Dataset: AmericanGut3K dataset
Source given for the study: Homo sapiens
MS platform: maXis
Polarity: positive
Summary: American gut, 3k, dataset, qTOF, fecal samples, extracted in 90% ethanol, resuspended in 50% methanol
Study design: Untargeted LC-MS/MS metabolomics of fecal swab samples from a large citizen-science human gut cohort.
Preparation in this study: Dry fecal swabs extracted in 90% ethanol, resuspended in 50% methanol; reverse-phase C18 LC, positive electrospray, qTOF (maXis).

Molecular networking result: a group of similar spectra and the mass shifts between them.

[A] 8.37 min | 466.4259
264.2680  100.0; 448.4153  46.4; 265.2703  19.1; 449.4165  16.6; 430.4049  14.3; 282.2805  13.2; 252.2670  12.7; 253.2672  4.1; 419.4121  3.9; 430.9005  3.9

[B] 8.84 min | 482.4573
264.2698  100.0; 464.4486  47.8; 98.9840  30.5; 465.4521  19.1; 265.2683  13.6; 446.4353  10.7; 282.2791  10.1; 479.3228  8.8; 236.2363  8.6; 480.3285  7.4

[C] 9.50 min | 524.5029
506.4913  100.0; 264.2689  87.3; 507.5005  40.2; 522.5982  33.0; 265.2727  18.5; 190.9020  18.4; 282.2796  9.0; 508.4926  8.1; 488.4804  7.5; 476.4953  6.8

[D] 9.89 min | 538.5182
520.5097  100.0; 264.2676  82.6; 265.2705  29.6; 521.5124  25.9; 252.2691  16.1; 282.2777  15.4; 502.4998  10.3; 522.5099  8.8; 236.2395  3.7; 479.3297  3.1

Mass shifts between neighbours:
D = A +C5H12 (72.0924)
D = C +CH2 (14.0154)
D = B +C4H8 (56.0610)

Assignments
D: Main product ions: 520.5097 C34H66NO2+, 264.2676 C18H34N+, 252.2691 C17H34N+. Lipid: Cer 18:1;O2/16:0 (C34H67NO3, [M+H]+).
A: Lipid: Cer 29:2;O2 (C29H55NO3, [M+H]+). Sum composition; the individual chains are not resolved.
C: ceramide; Cer 18:1;O2/15:0; C33H65NO3; [M+H]+. Double-bond positions are not determined.
B: Level 3: Cer 18:1;O2/12:0 | C30H59NO3 | [M+H]+. Double-bond positions are not determined.
